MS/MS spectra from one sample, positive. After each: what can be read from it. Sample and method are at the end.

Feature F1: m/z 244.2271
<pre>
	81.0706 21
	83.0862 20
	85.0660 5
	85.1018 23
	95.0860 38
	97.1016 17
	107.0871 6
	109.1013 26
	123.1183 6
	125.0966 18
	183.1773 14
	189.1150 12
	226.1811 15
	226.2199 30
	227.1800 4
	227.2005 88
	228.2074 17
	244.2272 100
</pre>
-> Composition C14H30NO2+; not identified further. Likely class: Organonitrogen compounds. Retention 5.0 min.
Assigned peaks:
  m/z 81.0706 C6H9+
  m/z 83.0862 C6H11+
  m/z 85.0660 C5H9O+
  m/z 85.1018 C6H13+
  m/z 95.0860 C7H11+
  m/z 97.1016 C7H13+
  m/z 109.1013 C8H13+
  m/z 125.0966 C8H13O+
  m/z 227.2005 C14H27O2+
  m/z 244.2272 precursor

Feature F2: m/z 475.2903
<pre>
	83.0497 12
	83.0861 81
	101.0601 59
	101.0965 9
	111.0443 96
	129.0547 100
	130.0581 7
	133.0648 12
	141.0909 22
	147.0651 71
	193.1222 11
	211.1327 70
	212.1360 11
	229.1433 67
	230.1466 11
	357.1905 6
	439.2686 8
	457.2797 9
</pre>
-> Likely formula C24H42O9 ([M+H]+, ion C24H43O9+). Retention 4.7 min.
Assigned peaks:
  m/z 83.0497 C5H7O+
  m/z 83.0861 C6H11+
  m/z 101.0601 C5H9O2+
  m/z 101.0965 C6H13O+
  m/z 111.0443 C6H7O2+
  m/z 129.0547 C6H9O3+
  m/z 133.0648 C9H9O+
  m/z 141.0909 C8H13O2+
  m/z 147.0651 C6H11O4+
  m/z 193.1222 C12H17O2+
  m/z 211.1327 C12H19O3+
  m/z 229.1433 C12H21O4+
  m/z 357.1905 C18H29O7+
  m/z 439.2686 C24H39O7+
  m/z 457.2797 C24H41O8+
Possible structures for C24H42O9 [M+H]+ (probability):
  O=C(O)CCCCC(=O)OCCCCCCOC(=O)CCCCC(=O)OCCCCCCO (in silico) 0.12
  other 0.88

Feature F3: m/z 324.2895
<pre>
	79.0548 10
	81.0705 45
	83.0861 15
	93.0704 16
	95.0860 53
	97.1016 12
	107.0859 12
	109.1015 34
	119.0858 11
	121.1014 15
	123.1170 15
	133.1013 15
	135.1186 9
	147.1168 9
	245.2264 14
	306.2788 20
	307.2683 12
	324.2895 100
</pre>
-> Composition C20H38NO2+; not identified further. Retention 5.0 min.
Assigned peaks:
  m/z 79.0548 C6H7+
  m/z 81.0705 C6H9+
  m/z 83.0861 C6H11+
  m/z 93.0704 C7H9+
  m/z 95.0860 C7H11+
  m/z 97.1016 C7H13+
  m/z 107.0859 C8H11+
  m/z 109.1015 C8H13+
  m/z 119.0858 C9H11+
  m/z 121.1014 C9H13+
  m/z 123.1170 C9H15+
  m/z 147.1168 C11H15+
  m/z 245.2264 C18H29+
  m/z 306.2788 C20H36NO+
  m/z 324.2895 precursor

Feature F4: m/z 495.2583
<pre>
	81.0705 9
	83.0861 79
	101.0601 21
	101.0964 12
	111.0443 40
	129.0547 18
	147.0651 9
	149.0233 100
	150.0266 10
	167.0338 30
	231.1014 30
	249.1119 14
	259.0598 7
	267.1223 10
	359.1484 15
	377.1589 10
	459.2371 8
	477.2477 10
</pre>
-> Composition C26H39O9+; not identified further. Retention 5.0 min.
Assigned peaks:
  m/z 81.0705 C6H9+
  m/z 83.0861 C6H11+
  m/z 101.0601 C5H9O2+
  m/z 101.0964 C6H13O+
  m/z 111.0443 C6H7O2+
  m/z 129.0547 C6H9O3+
  m/z 147.0651 C6H11O4+
  m/z 149.0233 C8H5O3+
  m/z 167.0338 C8H7O4+
  m/z 231.1014 C14H15O3+
  m/z 249.1119 C14H17O4+
  m/z 259.0598 C14H11O5+
  m/z 267.1223 C14H19O5+
  m/z 377.1589 C20H25O7+
  m/z 459.2371 C26H35O7+
  m/z 477.2477 C26H37O8+

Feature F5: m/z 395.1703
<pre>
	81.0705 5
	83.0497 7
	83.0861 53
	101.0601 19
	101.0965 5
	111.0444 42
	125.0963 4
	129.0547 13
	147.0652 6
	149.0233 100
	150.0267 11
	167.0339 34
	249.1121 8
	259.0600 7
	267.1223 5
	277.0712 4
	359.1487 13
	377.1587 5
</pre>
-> Likely formula C20H26O8 ([M+H]+, ion C20H27O8+). Retention 4.4 min.
Assigned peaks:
  m/z 81.0705 C6H9+
  m/z 83.0497 C5H7O+
  m/z 83.0861 C6H11+
  m/z 101.0601 C5H9O2+
  m/z 101.0965 C6H13O+
  m/z 111.0444 C6H7O2+
  m/z 125.0963 C8H13O+
  m/z 129.0547 C6H9O3+
  m/z 147.0652 C6H11O4+
  m/z 149.0233 C8H5O3+
  m/z 167.0339 C8H7O4+
  m/z 249.1121 C14H17O4+
  m/z 267.1223 C14H19O5+
  m/z 277.0712 C14H13O6+
  m/z 359.1487 C20H23O6+
  m/z 377.1587 C20H25O7+

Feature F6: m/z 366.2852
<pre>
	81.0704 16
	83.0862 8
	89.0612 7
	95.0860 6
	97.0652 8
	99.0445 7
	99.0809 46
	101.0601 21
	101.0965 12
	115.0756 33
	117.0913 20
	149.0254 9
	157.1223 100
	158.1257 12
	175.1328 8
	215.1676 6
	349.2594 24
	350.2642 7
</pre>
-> Likely formula C18H36O6 ([M+NH4]+, ion C18H40NO6+). Retention 4.2 min.
Assigned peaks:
  m/z 81.0704 C6H9+
  m/z 83.0862 C6H11+
  m/z 95.0860 C7H11+
  m/z 97.0652 C6H9O+
  m/z 99.0445 C5H7O2+
  m/z 99.0809 C6H11O+
  m/z 101.0601 C5H9O2+
  m/z 101.0965 C6H13O+
  m/z 115.0756 C6H11O2+
  m/z 117.0913 C6H13O2+
  m/z 157.1223 C9H17O2+
  m/z 175.1328 C9H19O3+
  m/z 349.2594 C18H37O6+
Possible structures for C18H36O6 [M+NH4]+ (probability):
  CC1COC(C)COC(C)COC(C)COC(C)COC(C)CO1 0.07
  1,5,9,13,17,21-hexaoxacyclotetracosane, C1COCCCOCCCOCCCOCCCOCCCOC1 0.04
  C=CCOCC(C)OCC(C)OCC(C)OCC(C)OCC(C)O 0.04
  other 0.85

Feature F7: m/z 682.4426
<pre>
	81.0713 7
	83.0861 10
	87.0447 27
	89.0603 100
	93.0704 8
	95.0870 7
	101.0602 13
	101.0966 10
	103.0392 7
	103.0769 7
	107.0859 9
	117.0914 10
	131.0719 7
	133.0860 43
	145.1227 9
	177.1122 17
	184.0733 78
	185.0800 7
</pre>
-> Level 4: C37H65NO8P+. Retention 4.8 min.
Assigned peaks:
  m/z 83.0861 C6H11+
  m/z 87.0447 C4H7O2+
  m/z 93.0704 C7H9+
  m/z 101.0602 C5H9O2+
  m/z 101.0966 C6H13O+
  m/z 103.0392 C4H7O3+
  m/z 107.0859 C8H11+
  m/z 117.0914 C6H13O2+
  m/z 145.1227 C8H17O2+
  m/z 184.0733 C5H15NO4P+

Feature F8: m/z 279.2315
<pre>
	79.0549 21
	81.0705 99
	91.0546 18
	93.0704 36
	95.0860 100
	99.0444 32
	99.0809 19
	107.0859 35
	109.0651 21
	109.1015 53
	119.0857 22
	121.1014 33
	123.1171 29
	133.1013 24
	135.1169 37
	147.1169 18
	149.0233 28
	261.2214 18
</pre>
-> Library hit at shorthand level: FA 18:3 | C18H30O2 | [M+H]+. Retention 4.5 min.
Assigned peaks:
  m/z 79.0549 C6H7+
  m/z 81.0705 C6H9+
  m/z 91.0546 C7H7+
  m/z 93.0704 C7H9+
  m/z 95.0860 C7H11+
  m/z 99.0809 C6H11O+
  m/z 107.0859 C8H11+
  m/z 109.0651 C7H9O+
  m/z 109.1015 C8H13+
  m/z 119.0857 C9H11+
  m/z 121.1014 C9H13+
  m/z 123.1171 C9H15+
  m/z 135.1169 C10H15+
  m/z 147.1169 C11H15+
  m/z 261.2214 C18H29O+

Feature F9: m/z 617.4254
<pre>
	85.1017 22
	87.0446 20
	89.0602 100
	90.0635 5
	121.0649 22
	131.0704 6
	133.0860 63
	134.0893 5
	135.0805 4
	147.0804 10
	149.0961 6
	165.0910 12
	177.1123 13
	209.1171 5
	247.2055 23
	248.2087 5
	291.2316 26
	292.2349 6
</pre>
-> [M+H]+ of C33H60O10: Nonoxynol-9, CCCCCCCCCc1ccc(OCCOCCOCCOCCOCCOCCOCCOCCOCCO)cc1, or an isomer much like it. Likely class: Phenol ethers. Retention 5.4 min.
Assigned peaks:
  m/z 85.1017 C6H13+
  m/z 87.0446 C4H7O2+
  m/z 89.0602 C4H9O2+
  m/z 121.0649 C8H9O+
  m/z 131.0704 C6H11O3+
  m/z 147.0804 C10H11O+
  m/z 149.0961 C10H13O+
  m/z 165.0910 C10H13O2+
  m/z 177.1123 C8H17O4+
  m/z 209.1171 C12H17O3+
  m/z 247.2055 C17H27O+
  m/z 291.2316 C19H31O2+
Possible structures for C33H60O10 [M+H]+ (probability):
  Nonoxynol-9, CCCCCCCCCc1ccc(OCCOCCOCCOCCOCCOCCOCCOCCOCCO)cc1 0.38
  CCC(C)CC(C)(CC)c1ccc(OCCOCCOCCOCCOCCOCCOCCOCCOCCO)cc1 0.13
  CCC(C)CCC(CC)c1ccc(OCCOCCOCCOCCOCCOCCOCCOCCOCCO)cc1 0.09
  CCCCCCC(C)(C)c1ccc(OCCOCCOCCOCCOCCOCCOCCOCCOCCO)cc1 0.06
  other 0.34

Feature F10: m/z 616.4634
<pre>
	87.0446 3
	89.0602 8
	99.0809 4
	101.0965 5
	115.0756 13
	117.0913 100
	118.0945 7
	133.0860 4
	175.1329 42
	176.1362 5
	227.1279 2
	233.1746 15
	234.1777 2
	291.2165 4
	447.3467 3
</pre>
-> [M+NH4]+ of C30H62O11: PPG (10), CC(O)COC(C)COC(C)COC(C)COC(C)COC(C)COC(C)COC(C)COC(C)COC(C)CO, or an isomer much like it. Likely class: Organooxygen compounds. Retention 4.5 min.
Assigned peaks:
  m/z 89.0602 C4H9O2+
  m/z 99.0809 C6H11O+
  m/z 101.0965 C6H13O+
  m/z 115.0756 C6H11O2+
  m/z 117.0913 C6H13O2+
  m/z 175.1329 C9H19O3+
  m/z 233.1746 C12H25O4+
  m/z 291.2165 C15H31O5+
Possible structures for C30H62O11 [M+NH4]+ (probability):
  PPG (10), CC(O)COC(C)COC(C)COC(C)COC(C)COC(C)COC(C)COC(C)COC(C)COC(C)CO 0.48
  CC(O)COC(C)COC(C)COC(C)COC(C)COCC(C)OCC(C)OCC(C)OCC(C)OCC(C)O 0.10
  other 0.42

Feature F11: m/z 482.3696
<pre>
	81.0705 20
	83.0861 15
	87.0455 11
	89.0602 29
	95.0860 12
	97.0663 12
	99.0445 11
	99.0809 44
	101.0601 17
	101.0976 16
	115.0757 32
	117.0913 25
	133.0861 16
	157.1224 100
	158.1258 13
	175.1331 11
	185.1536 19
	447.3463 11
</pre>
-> Likely formula C24H48O8 ([M+NH4]+, ion C24H52NO8+). Retention 4.9 min.
Assigned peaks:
  m/z 81.0705 C6H9+
  m/z 83.0861 C6H11+
  m/z 89.0602 C4H9O2+
  m/z 95.0860 C7H11+
  m/z 99.0445 C5H7O2+
  m/z 99.0809 C6H11O+
  m/z 101.0601 C5H9O2+
  m/z 115.0757 C6H11O2+
  m/z 117.0913 C6H13O2+
  m/z 157.1224 C9H17O2+
  m/z 175.1331 C9H19O3+
  m/z 185.1536 C11H21O2+

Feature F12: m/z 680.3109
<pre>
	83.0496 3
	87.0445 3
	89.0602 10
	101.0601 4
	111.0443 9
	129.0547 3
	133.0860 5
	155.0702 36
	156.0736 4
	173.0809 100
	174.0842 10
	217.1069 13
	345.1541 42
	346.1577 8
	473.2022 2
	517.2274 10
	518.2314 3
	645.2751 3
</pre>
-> Likely formula C30H46O16 ([M+NH4]+, ion C30H50NO16+). Likely class: Carboxylic acids and derivatives. Retention 4.3 min.
Assigned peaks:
  m/z 89.0602 C4H9O2+
  m/z 111.0443 C6H7O2+
  m/z 155.0702 C8H11O3+
  m/z 173.0809 C8H13O4+
  m/z 217.1069 C10H17O5+
  m/z 345.1541 C16H25O8+
  m/z 517.2274 C24H37O12+
Possible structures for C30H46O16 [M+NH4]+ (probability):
  O=C(O)CCCCC(=O)OCCOC(=O)CCCCC(=O)OCCOC(=O)CCCCC(=O)OCCOC(=O)CCCCC(=O)O (in silico) 0.19
  other 0.81

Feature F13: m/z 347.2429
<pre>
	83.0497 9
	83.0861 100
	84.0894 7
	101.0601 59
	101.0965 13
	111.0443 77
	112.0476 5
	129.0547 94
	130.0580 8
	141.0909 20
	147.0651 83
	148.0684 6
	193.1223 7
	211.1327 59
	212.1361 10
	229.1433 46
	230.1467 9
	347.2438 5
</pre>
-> Likely formula C18H34O6 ([M+H]+, ion C18H35O6+). Retention 4.0 min.
Assigned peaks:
  m/z 83.0497 C5H7O+
  m/z 83.0861 C6H11+
  m/z 101.0601 C5H9O2+
  m/z 101.0965 C6H13O+
  m/z 111.0443 C6H7O2+
  m/z 129.0547 C6H9O3+
  m/z 141.0909 C8H13O2+
  m/z 147.0651 C6H11O4+
  m/z 229.1433 C12H21O4+
  m/z 347.2438 precursor
Possible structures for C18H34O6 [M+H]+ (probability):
  bis(6-hydroxyhexyl) hexanedioate, O=C(CCCCC(=O)OCCCCCCO)OCCCCCCO 0.21
  other 0.79

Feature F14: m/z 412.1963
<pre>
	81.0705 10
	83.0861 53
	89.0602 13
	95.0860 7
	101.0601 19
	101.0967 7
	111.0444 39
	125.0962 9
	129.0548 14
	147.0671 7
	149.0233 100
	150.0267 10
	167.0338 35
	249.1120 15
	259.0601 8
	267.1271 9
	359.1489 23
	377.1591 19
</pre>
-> Likely formula C20H26O8 ([M+NH4]+, ion C20H30NO8+). Retention 4.4 min.
Assigned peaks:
  m/z 81.0705 C6H9+
  m/z 83.0861 C6H11+
  m/z 89.0602 C4H9O2+
  m/z 95.0860 C7H11+
  m/z 101.0601 C5H9O2+
  m/z 101.0967 C6H13O+
  m/z 111.0444 C6H7O2+
  m/z 125.0962 C8H13O+
  m/z 129.0548 C6H9O3+
  m/z 149.0233 C8H5O3+
  m/z 167.0338 C8H7O4+
  m/z 249.1120 C14H17O4+
  m/z 359.1489 C20H23O6+
  m/z 377.1591 C20H25O7+

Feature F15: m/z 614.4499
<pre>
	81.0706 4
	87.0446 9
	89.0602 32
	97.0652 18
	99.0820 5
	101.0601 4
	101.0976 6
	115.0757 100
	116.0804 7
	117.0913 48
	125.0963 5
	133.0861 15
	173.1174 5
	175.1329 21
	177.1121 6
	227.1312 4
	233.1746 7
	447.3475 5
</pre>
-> Likely formula C30H60O11 ([M+NH4]+, ion C30H64NO11+). Likely class: Organooxygen compounds. Retention 4.7 min.
Assigned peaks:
  m/z 87.0446 C4H7O2+
  m/z 89.0602 C4H9O2+
  m/z 97.0652 C6H9O+
  m/z 115.0757 C6H11O2+
  m/z 117.0913 C6H13O2+
  m/z 125.0963 C8H13O+
  m/z 173.1174 C9H17O3+
  m/z 175.1329 C9H19O3+
  m/z 177.1121 C8H17O4+
  m/z 233.1746 C12H25O4+
Possible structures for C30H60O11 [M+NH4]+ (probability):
  CC(O)COC(C)COC(C)COC(C)COC(C)COC(C)COC(C)COC(C)COC(C)COCC1CO1 (in silico) 0.14
  CC(CO)OCC(C)OCC(C)OCC(C)OCC(C)OCC(C)OCC(C)OCC(C)OCC(C)OCC1CO1 (in silico) 0.03
  other 0.83

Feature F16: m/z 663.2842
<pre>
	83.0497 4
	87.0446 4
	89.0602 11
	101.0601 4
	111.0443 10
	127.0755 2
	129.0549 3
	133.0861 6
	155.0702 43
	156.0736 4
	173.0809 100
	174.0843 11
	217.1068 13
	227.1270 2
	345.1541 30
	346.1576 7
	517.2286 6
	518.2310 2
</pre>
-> Composition C30H47O16+; not identified further. Another ion of the same compound would help confirm this. Retention 4.3 min.
Assigned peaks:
  m/z 87.0446 C4H7O2+
  m/z 89.0602 C4H9O2+
  m/z 101.0601 C5H9O2+
  m/z 111.0443 C6H7O2+
  m/z 155.0702 C8H11O3+
  m/z 173.0809 C8H13O4+
  m/z 217.1068 C10H17O5+
  m/z 345.1541 C16H25O8+
  m/z 517.2286 C24H37O12+

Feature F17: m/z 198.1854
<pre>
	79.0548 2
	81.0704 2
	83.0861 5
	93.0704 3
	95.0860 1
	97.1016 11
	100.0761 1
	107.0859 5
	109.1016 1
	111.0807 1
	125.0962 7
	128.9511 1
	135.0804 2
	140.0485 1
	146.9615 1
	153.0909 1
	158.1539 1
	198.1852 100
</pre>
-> Composition C12H24NO+; not identified further. Retention 4.0 min.
Assigned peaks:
  m/z 79.0548 C6H7+
  m/z 81.0704 C6H9+
  m/z 83.0861 C6H11+
  m/z 93.0704 C7H9+
  m/z 95.0860 C7H11+
  m/z 97.1016 C7H13+
  m/z 100.0761 C5H10NO+
  m/z 107.0859 C8H11+
  m/z 109.1016 C8H13+
  m/z 111.0807 C7H11O+
  m/z 125.0962 C8H13O+
  m/z 158.1539 C9H20NO+
  m/z 198.1852 precursor

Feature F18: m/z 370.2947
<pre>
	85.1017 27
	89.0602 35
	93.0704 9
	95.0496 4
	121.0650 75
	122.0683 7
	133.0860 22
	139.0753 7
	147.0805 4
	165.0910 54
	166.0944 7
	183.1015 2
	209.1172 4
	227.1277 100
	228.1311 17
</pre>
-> Likely formula C21H36O4 ([M+NH4]+, ion C21H40NO4+). Retention 5.5 min.
Assigned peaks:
  m/z 85.1017 C6H13+
  m/z 93.0704 C7H9+
  m/z 121.0650 C8H9O+
  m/z 139.0753 C8H11O2+
  m/z 165.0910 C10H13O2+
  m/z 227.1277 C12H19O4+
Possible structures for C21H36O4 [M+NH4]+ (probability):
  CCCCCCC(C)(C)c1ccc(OCCOCCOCCO)cc1 0.29
  other 0.71

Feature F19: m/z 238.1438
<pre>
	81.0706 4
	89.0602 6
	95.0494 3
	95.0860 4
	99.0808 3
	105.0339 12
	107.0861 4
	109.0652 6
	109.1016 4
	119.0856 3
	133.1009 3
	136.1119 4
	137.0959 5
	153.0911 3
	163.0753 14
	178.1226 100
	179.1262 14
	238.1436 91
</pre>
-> Composition C13H20NO3+; not identified further. Retention 4.2 min.
Assigned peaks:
  m/z 95.0860 C7H11+
  m/z 105.0339 C7H5O+
  m/z 109.0652 C7H9O+
  m/z 137.0959 C9H13O+
  m/z 163.0753 C10H11O2+
  m/z 178.1226 C11H16NO+
  m/z 238.1436 precursor

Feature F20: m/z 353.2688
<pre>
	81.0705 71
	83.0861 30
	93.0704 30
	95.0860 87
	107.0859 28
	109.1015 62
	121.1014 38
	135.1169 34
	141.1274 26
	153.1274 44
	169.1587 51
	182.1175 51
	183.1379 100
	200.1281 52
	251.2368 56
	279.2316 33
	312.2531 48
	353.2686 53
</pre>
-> Composition C21H37O4+; not identified further. Retention 5.3 min.
Assigned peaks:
  m/z 81.0705 C6H9+
  m/z 83.0861 C6H11+
  m/z 93.0704 C7H9+
  m/z 95.0860 C7H11+
  m/z 107.0859 C8H11+
  m/z 109.1015 C8H13+
  m/z 121.1014 C9H13+
  m/z 135.1169 C10H15+
  m/z 141.1274 C9H17O+
  m/z 153.1274 C10H17O+
  m/z 169.1587 C11H21O+
  m/z 183.1379 C11H19O2+
  m/z 251.2368 C17H31O+
  m/z 279.2316 C18H31O2+
  m/z 353.2686 precursor

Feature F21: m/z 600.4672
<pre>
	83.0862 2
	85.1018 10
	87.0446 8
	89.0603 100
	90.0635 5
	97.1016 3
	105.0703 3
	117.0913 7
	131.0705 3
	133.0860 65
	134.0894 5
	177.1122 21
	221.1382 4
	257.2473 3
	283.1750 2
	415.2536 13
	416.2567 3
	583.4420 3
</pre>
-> Level 3: C30H62O10 | [M+NH4]+ | Polidocanol or isomer | CCCCCCCCCCCCOCCOCCOCCOCCOCCOCCOCCOCCOCCO Branching and double-bond position are not determined by this spectrum. Compound class: Organic oxygen compounds / Organooxygen compounds. Retention 5.5 min.
Assigned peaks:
  m/z 83.0862 C6H11+
  m/z 85.1018 C6H13+
  m/z 87.0446 C4H7O2+
  m/z 89.0603 C4H9O2+
  m/z 97.1016 C7H13+
  m/z 117.0913 C6H13O2+
  m/z 131.0705 C6H11O3+
  m/z 177.1122 C8H17O4+
  m/z 221.1382 C10H21O5+
  m/z 257.2473 C16H33O2+
  m/z 283.1750 C12H27O7+
  m/z 415.2536 C18H39O10+
  m/z 583.4420 C30H63O10+

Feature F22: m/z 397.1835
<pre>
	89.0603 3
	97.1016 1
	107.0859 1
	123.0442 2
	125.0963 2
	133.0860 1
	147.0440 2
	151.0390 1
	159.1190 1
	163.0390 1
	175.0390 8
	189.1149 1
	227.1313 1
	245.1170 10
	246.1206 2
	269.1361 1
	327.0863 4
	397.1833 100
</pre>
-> Likely formula C18H30O8 ([M+Na]+, ion C18H30NaO8+). Another ion of the same compound would help confirm this. Retention 4.0 min.
Assigned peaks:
  m/z 89.0603 C4H9O2+
  m/z 97.1016 C7H13+
  m/z 107.0859 C8H11+
  m/z 123.0442 C7H7O2+
  m/z 125.0963 C8H13O+
  m/z 147.0440 C9H7O2+
  m/z 151.0390 C8H7O3+
  m/z 163.0390 C9H7O3+
  m/z 175.0390 C10H7O3+
  m/z 245.1170 C15H17O3+
  m/z 269.1361 C12H22NaO5+
  m/z 397.1833 precursor

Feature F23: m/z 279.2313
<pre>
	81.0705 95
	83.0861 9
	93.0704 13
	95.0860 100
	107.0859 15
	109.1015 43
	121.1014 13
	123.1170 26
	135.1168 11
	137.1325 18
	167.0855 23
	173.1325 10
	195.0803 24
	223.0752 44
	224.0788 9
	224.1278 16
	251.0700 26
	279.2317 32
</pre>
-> Composition C18H31O2+; not identified further. Co-elutes with F20, which gives this ion as a fragment: possibly formed in the source. Retention 5.2 min.
Assigned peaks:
  m/z 81.0705 C6H9+
  m/z 83.0861 C6H11+
  m/z 93.0704 C7H9+
  m/z 95.0860 C7H11+
  m/z 107.0859 C8H11+
  m/z 109.1015 C8H13+
  m/z 121.1014 C9H13+
  m/z 123.1170 C9H15+
  m/z 135.1168 C10H15+
  m/z 137.1325 C10H17+
  m/z 279.2317 precursor

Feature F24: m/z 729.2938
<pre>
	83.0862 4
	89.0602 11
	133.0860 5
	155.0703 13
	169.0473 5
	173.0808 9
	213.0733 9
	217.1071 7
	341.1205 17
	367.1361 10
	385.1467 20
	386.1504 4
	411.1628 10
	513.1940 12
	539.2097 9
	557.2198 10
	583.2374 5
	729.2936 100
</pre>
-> Likely formula C32H50O17 ([M+Na]+, ion C32H50NaO17+). Likely class: Carboxylic acids and derivatives. Retention 4.3 min.
Assigned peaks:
  m/z 83.0862 C6H11+
  m/z 89.0602 C4H9O2+
  m/z 155.0703 C8H11O3+
  m/z 169.0473 C6H10NaO4+
  m/z 173.0808 C8H13O4+
  m/z 213.0733 C8H14NaO5+
  m/z 217.1071 C10H17O5+
  m/z 341.1205 C14H22NaO8+
  m/z 367.1361 C16H24NaO8+
  m/z 385.1467 C16H26NaO9+
  m/z 411.1628 C18H28NaO9+
  m/z 513.1940 C22H34NaO12+
  m/z 539.2097 C24H36NaO12+
  m/z 557.2198 C24H38NaO13+
  m/z 583.2374 C26H40NaO13+
  m/z 729.2936 precursor

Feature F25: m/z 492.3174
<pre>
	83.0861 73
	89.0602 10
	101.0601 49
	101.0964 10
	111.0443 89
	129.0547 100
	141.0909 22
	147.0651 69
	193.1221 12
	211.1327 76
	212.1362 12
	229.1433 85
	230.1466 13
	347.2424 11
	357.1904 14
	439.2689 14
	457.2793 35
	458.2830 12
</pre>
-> Likely formula C24H42O9 ([M+NH4]+, ion C24H46NO9+). Retention 4.7 min.
Assigned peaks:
  m/z 83.0861 C6H11+
  m/z 89.0602 C4H9O2+
  m/z 101.0601 C5H9O2+
  m/z 101.0964 C6H13O+
  m/z 111.0443 C6H7O2+
  m/z 129.0547 C6H9O3+
  m/z 141.0909 C8H13O2+
  m/z 147.0651 C6H11O4+
  m/z 193.1221 C12H17O2+
  m/z 211.1327 C12H19O3+
  m/z 229.1433 C12H21O4+
  m/z 347.2424 C18H35O6+
  m/z 439.2689 C24H39O7+
  m/z 457.2793 C24H41O8+
Possible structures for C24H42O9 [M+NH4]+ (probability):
  O=C(O)CCCCC(=O)OCCCCCCOC(=O)CCCCC(=O)OCCCCCCO (in silico) 0.15
  other 0.85

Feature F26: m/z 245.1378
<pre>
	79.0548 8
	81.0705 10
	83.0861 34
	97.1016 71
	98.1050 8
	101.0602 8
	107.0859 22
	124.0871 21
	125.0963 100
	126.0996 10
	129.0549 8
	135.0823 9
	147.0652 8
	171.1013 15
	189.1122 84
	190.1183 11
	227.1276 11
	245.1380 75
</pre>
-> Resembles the [M+H]+ spectrum of Diethyl 2-methyl-3-oxosuccinate (CCOC(=O)C(=O)C(C)C(=O)OCC, m/z 203.0914); the precursor differs by +C3H6. So [M+H]+ of C12H20O5. The link is tentative. Retention 4.0 min.
Assigned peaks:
  m/z 79.0548 C6H7+
  m/z 81.0705 C6H9+
  m/z 83.0861 C6H11+
  m/z 97.1016 C7H13+
  m/z 107.0859 C8H11+
  m/z 125.0963 C8H13O+
  m/z 129.0549 C6H9O3+
  m/z 147.0652 C6H11O4+
  m/z 171.1013 C9H15O3+
  m/z 189.1122 C9H17O4+
  m/z 245.1380 precursor

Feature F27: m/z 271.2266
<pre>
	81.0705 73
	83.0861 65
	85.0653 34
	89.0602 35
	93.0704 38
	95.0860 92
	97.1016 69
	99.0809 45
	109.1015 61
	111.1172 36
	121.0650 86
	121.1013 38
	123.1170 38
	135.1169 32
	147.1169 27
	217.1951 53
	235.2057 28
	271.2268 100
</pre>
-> Likely formula C16H30O3 ([M+H]+, ion C16H31O3+). Retention 5.3 min.
Assigned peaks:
  m/z 81.0705 C6H9+
  m/z 83.0861 C6H11+
  m/z 85.0653 C5H9O+
  m/z 93.0704 C7H9+
  m/z 95.0860 C7H11+
  m/z 97.1016 C7H13+
  m/z 99.0809 C6H11O+
  m/z 109.1015 C8H13+
  m/z 111.1172 C8H15+
  m/z 121.0650 C8H9O+
  m/z 121.1013 C9H13+
  m/z 123.1170 C9H15+
  m/z 135.1169 C10H15+
  m/z 147.1169 C11H15+
  m/z 217.1951 C16H25+
  m/z 235.2057 C16H27O+
  m/z 271.2268 precursor

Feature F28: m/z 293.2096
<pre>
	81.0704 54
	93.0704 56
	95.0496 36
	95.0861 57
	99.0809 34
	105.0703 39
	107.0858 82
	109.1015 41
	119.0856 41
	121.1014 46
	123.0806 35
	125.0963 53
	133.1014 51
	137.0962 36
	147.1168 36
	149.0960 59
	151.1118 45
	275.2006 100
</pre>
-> Not annotated. Retention 4.6 min.

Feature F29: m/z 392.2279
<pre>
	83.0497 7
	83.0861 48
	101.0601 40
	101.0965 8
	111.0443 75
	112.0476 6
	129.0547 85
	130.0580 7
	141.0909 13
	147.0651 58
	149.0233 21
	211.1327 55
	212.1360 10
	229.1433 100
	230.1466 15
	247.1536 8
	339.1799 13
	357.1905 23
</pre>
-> Likely formula C18H30O8 ([M+NH4]+, ion C18H34NO8+). Retention 4.0 min.
Assigned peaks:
  m/z 83.0497 C5H7O+
  m/z 83.0861 C6H11+
  m/z 101.0601 C5H9O2+
  m/z 101.0965 C6H13O+
  m/z 111.0443 C6H7O2+
  m/z 129.0547 C6H9O3+
  m/z 141.0909 C8H13O2+
  m/z 147.0651 C6H11O4+
  m/z 149.0233 C8H5O3+
  m/z 211.1327 C12H19O3+
  m/z 229.1433 C12H21O4+
  m/z 247.1536 C12H23O5+
  m/z 339.1799 C18H27O6+
  m/z 357.1905 C18H29O7+
Possible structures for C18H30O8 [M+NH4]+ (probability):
  6-[6-(5-carboxypentanoyloxy)hexoxy]-6-oxohexanoic acid, O=C(O)CCCCC(=O)OCCCCCCOC(=O)CCCCC(=O)O 0.16
  6-[4-(5-carboxypentanoyloxy)hexoxy]-6-oxohexanoic acid, CCC(CCCOC(=O)CCCCC(=O)O)OC(=O)CCCCC(=O)O 0.04
  CC(CCCOC(=O)CCCCC(=O)O)COC(=O)CCCCC(=O)O 0.04
  6-[5-(5-carboxypentanoyloxy)hexoxy]-6-oxohexanoic acid, CC(CCCCOC(=O)CCCCC(=O)O)OC(=O)CCCCC(=O)O 0.04
  CC(CCOC(=O)CCCCC(=O)O)CCOC(=O)CCCCC(=O)O 0.03
  other 0.69

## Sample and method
Listed for the study as a whole: Homo sapiens, environmental samples
Instrument: Orbitrap (Q-Exactive)
Preparation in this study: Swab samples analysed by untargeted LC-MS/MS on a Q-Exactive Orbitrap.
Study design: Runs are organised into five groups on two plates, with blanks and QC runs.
This injection: material: swab
